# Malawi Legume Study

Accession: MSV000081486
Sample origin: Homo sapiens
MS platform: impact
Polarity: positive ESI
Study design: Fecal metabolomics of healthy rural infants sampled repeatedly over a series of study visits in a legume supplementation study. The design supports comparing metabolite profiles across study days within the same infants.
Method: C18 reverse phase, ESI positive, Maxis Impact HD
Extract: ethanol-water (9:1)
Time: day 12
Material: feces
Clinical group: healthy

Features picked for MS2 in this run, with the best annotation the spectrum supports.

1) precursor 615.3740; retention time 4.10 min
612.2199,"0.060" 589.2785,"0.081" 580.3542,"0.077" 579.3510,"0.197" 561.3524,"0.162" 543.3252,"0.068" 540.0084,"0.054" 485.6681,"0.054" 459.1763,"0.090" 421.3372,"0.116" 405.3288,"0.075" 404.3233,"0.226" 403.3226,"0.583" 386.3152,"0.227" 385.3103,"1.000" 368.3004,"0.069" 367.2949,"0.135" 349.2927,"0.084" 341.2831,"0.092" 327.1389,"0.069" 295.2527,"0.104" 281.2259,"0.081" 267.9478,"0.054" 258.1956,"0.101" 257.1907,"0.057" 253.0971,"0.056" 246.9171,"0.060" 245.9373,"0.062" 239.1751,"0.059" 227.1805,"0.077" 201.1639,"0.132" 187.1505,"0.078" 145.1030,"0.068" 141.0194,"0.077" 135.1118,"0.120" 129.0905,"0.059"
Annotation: Ion C32H55O11+, likely [M+H]+ of C32H54O11; structure open. Likely class: Steroids and steroid derivatives.
Assigned peaks: 129.0905 C7H13O2+ | 141.0194 C6H5O4+ | 201.1639 C15H21+ | 227.1805 C17H23+ | 257.1907 C18H25O+ | 281.2259 C21H29+ | 327.1389 C23H19O2+ | 341.2831 C24H37O+ | 349.2927 C19H41O5+ | 385.3103 C26H41O2+ | 403.3226 C26H43O3+ | 579.3510 C32H51O9+

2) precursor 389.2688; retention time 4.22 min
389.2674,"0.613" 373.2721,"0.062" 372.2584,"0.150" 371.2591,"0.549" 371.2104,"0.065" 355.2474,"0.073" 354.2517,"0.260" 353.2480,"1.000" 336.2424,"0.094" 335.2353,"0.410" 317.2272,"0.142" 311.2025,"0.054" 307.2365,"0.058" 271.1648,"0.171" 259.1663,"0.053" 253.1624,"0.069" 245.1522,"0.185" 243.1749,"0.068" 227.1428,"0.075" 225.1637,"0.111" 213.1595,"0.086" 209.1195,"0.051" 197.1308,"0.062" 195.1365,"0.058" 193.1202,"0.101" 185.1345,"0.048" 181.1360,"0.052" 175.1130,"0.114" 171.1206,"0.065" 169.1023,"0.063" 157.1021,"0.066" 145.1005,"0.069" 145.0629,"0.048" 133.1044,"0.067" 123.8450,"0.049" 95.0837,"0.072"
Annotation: Composition C24H37O4+; not identified further.
Assigned peaks: 145.1005 C11H13+ | 157.1021 C12H13+ | 169.1023 C13H13+ | 175.1130 C12H15O+ | 195.1365 C12H19O2+ | 225.1637 C17H21+ | 227.1428 C16H19O+ | 243.1749 C17H23O+ | 245.1522 C16H21O2+ | 311.2025 C21H27O2+ | 317.2272 C24H29+ | 335.2353 C24H31O+ | 353.2480 C24H33O2+ | 371.2591 C24H35O3+ | 389.2674 precursor

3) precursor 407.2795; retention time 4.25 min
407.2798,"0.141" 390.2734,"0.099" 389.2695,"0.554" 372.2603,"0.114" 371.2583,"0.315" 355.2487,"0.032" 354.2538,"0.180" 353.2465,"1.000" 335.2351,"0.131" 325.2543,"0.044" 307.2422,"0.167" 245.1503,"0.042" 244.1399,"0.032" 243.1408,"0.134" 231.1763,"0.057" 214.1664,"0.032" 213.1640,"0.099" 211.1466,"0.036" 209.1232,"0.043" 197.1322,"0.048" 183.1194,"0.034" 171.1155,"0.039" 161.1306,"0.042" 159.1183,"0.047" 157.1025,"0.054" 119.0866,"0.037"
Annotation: Composition C24H39O5+; not identified further.
Assigned peaks: 197.1322 C15H17+ | 213.1640 C16H21+ | 307.2422 C23H31+ | 325.2543 C23H33O+ | 335.2351 C24H31O+ | 353.2465 C24H33O2+ | 354.2538 C24H34O2+• | 371.2583 C24H35O3+ | 389.2695 C24H37O4+ | 407.2798 precursor

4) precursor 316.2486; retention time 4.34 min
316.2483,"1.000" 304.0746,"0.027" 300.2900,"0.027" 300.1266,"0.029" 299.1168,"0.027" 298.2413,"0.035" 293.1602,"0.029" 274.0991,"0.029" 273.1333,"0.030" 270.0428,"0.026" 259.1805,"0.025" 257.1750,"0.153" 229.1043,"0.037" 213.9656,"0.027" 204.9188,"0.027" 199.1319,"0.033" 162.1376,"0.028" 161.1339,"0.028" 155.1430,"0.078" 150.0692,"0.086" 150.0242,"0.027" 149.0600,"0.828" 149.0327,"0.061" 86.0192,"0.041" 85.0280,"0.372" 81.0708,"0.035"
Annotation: Composition C17H34NO4+; not identified further. Likely class: Fatty Acyls.
Assigned peaks: 81.0708 C6H9+ | 85.0280 C4H5O2+ | 149.0600 C9H9O2+ | 155.1430 C10H19O+ | 257.1750 C14H25O4+ | 316.2483 precursor

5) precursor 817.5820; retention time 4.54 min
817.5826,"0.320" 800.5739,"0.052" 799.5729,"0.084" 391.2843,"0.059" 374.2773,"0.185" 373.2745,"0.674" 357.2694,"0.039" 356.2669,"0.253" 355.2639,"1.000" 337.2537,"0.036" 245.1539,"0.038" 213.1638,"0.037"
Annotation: Composition C48H81O10+; not identified further.
Assigned peaks: 355.2639 C24H35O2+ | 373.2745 C24H37O3+ | 391.2843 C24H39O4+ | 799.5729 C48H79O9+ | 817.5826 precursor

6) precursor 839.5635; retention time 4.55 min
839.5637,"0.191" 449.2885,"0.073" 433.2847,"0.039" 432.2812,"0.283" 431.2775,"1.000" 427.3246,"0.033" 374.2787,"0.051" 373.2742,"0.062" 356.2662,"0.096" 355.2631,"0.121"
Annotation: Composition C48H80NaO10+; not identified further.

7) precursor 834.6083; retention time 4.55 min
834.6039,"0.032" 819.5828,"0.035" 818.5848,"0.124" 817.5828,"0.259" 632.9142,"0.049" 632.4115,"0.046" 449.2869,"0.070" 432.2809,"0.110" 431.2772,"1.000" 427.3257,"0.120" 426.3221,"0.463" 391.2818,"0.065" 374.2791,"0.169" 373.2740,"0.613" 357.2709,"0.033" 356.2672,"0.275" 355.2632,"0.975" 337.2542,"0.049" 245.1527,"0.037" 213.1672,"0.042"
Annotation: Composition C48H84NO10+; not identified further.
Assigned peaks: 337.2542 C24H33O+ | 355.2632 C24H35O2+ | 373.2740 C24H37O3+ | 391.2818 C24H39O4+ | 426.3221 C24H44NO5+ | 431.2772 C26H39O5+ | 632.4115 C36H58NO8+ | 817.5828 C48H81O10+ | 834.6039 precursor

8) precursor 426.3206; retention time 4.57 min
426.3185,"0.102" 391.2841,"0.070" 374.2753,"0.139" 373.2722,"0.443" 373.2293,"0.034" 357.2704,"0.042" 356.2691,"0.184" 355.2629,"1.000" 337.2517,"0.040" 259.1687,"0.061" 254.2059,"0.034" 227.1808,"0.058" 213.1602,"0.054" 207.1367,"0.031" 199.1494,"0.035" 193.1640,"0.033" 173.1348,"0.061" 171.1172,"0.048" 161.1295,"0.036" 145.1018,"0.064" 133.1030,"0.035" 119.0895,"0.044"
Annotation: Tentative: cholic acid (C24H40O5, [M+NH4]+), C1C(O)CCC2(C)C1CC(O)C1C2CC(O)C2(C)C(C(C)CCC(=O)O)CCC12, or a close isomer. Possibly an in-source product of 7.
Assigned peaks: 145.1018 C11H13+ | 171.1172 C13H15+ | 199.1494 C15H19+ | 227.1808 C17H23+ | 337.2517 C24H33O+ | 355.2629 C24H35O2+ | 373.2722 C24H37O3+ | 391.2841 C24H39O4+ | 426.3185 precursor

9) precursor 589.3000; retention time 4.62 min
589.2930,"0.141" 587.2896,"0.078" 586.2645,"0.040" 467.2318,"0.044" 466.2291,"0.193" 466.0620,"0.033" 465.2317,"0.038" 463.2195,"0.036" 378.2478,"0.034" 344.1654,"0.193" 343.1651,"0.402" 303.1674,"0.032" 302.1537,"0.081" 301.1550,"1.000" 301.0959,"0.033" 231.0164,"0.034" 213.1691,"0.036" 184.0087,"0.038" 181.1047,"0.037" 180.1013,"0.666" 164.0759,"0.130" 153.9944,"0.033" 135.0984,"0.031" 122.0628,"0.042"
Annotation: Ion C33H41N4O6+, likely [M+H]+ of C33H40N4O6; structure open.
Ranked candidates for C33H40N4O6 [M+H]+: C=CC1=C(C)C(Cc2[nH]c(Cc3[nH]c(CC4NC(=O)C(C)=C4C=C)c(C)c3CCC(=O)O)c(CCC(=O)O)c2C)NC1=O, p=0.40 | C=CC1=C(C)C(Cc2[nH]c(Cc3[nH]c(CC4NC(=O)C(C=C)=C4C)c(C)c3CCC(=O)O)c(CCC(=O)O)c2C)NC1=O (in silico), p=0.03 | not listed, p=0.57
Assigned peaks: 180.1013 C10H14NO2+ | 301.1550 C17H21N2O3+ | 302.1537 C21H20NO+ | 343.1651 C19H23N2O4+ | 344.1654 C23H22NO2+

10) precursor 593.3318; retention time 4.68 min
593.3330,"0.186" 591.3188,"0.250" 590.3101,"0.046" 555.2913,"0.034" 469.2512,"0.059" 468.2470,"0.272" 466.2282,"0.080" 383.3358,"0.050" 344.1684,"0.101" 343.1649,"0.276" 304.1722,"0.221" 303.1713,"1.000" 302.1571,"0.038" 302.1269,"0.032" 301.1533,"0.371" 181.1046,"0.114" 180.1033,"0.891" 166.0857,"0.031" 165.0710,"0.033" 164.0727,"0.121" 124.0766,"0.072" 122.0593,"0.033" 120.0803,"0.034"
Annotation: Ion C33H45N4O6+, likely [M+H]+ of C33H44N4O6; structure open.
Ranked candidates for C33H44N4O6 [M+H]+: Urobilinogen, CCC1=C(C)C(Cc2[nH]c(Cc3[nH]c(CC4NC(=O)C(C)=C4CC)c(C)c3CCC(=O)O)c(CCC(=O)O)c2C)NC1=O, p=0.47 | CCC1=C(C)C(Cc2[nH]c(Cc3[nH]c(CC4NC(=O)C(CC)=C4C)c(C)c3CCC(=O)O)c(CCC(=O)O)c2C)NC1=O, p=0.14 | not listed, p=0.39
Assigned peaks: 124.0766 C7H10NO+ | 180.1033 C10H14NO2+ | 301.1533 C17H21N2O3+ | 303.1713 C17H23N2O3+ | 343.1649 C19H23N2O4+ | 468.2470 C26H34N3O5+ | 593.3330 precursor

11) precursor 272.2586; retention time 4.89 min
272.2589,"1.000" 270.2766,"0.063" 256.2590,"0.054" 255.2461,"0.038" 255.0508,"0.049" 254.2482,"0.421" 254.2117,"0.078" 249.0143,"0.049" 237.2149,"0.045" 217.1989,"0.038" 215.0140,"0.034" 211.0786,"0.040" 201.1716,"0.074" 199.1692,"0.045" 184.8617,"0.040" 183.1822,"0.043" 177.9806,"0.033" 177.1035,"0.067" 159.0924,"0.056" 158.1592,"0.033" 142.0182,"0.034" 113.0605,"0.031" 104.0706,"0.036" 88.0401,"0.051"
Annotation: Composition C16H34NO2+; not identified further.
Assigned peaks: 88.0401 C3H6NO2+ | 104.0706 C4H10NO2+ | 113.0605 C6H9O2+ | 199.1692 C12H23O2+ | 254.2482 C16H32NO+ | 272.2589 precursor

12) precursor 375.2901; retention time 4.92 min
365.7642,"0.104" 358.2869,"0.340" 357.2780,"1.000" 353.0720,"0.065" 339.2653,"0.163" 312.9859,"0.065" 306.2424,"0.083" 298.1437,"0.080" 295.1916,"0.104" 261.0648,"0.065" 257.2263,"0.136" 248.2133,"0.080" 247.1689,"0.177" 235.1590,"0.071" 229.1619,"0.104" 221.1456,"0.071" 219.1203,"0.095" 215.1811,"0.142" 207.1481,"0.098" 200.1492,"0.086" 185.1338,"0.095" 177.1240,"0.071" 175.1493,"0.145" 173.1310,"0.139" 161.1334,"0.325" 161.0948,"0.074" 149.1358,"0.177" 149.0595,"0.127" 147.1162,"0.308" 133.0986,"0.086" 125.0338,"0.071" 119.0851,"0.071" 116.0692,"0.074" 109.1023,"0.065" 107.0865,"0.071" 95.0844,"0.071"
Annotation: Composition C24H39O3+; not identified further. Likely class: Steroids and steroid derivatives.
Assigned peaks: 95.0844 C7H11+ | 107.0865 C8H11+ | 109.1023 C8H13+ | 119.0851 C9H11+ | 147.1162 C11H15+ | 149.0595 C9H9O2+ | 161.1334 C12H17+ | 175.1493 C13H19+ | 185.1338 C14H17+ | 215.1811 C16H23+ | 247.1689 C16H23O2+ | 257.2263 C19H29+ | 357.2780 C24H37O2+ | 358.2869 C24H38O2+•

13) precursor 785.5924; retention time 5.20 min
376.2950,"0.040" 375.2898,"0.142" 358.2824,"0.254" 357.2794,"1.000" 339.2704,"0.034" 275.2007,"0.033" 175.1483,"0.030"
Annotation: Composition C48H81O8+; not identified further.
Assigned peaks: 357.2794 C24H37O2+ | 375.2898 C24H39O3+

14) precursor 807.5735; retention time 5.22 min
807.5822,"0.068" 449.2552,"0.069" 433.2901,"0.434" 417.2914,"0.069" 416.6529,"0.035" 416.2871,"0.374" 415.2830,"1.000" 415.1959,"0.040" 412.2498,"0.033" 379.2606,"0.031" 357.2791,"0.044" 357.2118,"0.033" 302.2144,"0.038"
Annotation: Composition C48H80NaO8+; not identified further. Likely class: Steroids and steroid derivatives.
Assigned peaks: 449.2552 C25H37O7+ | 807.5822 precursor

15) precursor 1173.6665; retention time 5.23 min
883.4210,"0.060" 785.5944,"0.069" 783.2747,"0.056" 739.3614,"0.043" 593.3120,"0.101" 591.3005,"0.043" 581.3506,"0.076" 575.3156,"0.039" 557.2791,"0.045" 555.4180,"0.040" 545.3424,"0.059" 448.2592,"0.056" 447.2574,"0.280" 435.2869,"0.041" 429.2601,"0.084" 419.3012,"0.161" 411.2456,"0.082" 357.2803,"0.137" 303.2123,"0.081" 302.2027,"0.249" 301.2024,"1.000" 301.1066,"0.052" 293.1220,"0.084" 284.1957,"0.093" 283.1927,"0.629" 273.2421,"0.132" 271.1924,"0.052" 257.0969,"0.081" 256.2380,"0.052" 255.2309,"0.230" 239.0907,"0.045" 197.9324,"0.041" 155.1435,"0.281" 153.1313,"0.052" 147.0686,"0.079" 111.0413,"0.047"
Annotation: Not annotated.

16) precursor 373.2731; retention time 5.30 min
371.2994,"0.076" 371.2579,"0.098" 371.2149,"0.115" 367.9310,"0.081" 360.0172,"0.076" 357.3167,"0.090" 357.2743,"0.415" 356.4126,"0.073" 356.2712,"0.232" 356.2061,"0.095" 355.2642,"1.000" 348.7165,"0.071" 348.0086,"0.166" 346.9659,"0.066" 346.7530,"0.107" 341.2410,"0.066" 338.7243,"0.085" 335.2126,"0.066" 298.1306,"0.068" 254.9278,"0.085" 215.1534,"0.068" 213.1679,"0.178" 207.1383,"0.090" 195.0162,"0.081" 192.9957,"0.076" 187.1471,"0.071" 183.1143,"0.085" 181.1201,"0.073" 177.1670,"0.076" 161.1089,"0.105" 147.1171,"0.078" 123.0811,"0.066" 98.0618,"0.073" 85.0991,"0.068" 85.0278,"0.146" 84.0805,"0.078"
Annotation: Composition C24H37O3+; not identified further.
Assigned peaks: 85.0278 C4H5O2+ | 123.0811 C8H11O+ | 147.1171 C11H15+ | 187.1471 C14H19+ | 207.1383 C13H19O2+ | 355.2642 C24H35O2+ | 356.2712 C24H36O2+•

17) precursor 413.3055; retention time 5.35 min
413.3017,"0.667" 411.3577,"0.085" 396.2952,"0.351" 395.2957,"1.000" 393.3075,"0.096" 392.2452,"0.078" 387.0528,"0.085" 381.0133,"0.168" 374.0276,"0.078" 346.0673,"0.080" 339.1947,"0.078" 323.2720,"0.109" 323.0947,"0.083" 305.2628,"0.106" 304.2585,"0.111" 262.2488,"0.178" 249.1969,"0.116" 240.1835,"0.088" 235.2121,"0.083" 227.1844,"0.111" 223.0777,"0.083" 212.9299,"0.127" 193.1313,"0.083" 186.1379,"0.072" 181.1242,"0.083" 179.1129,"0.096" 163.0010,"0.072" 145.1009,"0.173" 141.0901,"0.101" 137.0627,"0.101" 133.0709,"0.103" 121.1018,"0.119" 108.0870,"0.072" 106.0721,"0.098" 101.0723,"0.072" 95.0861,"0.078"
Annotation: Composition C27H41O3+; not identified further.
Assigned peaks: 95.0861 C7H11+ | 121.1018 C9H13+ | 141.0901 C8H13O2+ | 145.1009 C11H13+ | 323.2720 C24H35+ | 395.2957 C27H39O2+ | 413.3017 precursor

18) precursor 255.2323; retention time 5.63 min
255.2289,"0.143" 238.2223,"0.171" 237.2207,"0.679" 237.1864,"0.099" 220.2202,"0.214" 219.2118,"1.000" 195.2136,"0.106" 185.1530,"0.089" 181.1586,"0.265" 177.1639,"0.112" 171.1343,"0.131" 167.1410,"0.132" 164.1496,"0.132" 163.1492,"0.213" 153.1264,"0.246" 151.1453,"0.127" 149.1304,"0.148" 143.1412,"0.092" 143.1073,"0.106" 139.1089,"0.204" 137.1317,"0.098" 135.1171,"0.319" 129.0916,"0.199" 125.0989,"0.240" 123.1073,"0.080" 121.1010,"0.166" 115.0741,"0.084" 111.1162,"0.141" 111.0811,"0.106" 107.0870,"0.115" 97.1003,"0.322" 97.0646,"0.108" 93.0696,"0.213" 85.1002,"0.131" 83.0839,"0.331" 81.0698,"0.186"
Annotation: Composition C16H31O2+; not identified further.
Assigned peaks: 81.0698 C6H9+ | 85.1002 C6H13+ | 93.0696 C7H9+ | 97.0646 C6H9O+ | 97.1003 C7H13+ | 111.0811 C7H11O+ | 111.1162 C8H15+ | 115.0741 C6H11O2+ | 121.1010 C9H13+ | 129.0916 C7H13O2+ | 135.1171 C10H15+ | 137.1317 C10H17+ | 143.1073 C8H15O2+ | 153.1264 C10H17O+ | 177.1639 C13H21+ | 181.1586 C12H21O+ | 185.1530 C11H21O2+ | 219.2118 C16H27+ | 237.2207 C16H29O+ | 255.2289 precursor
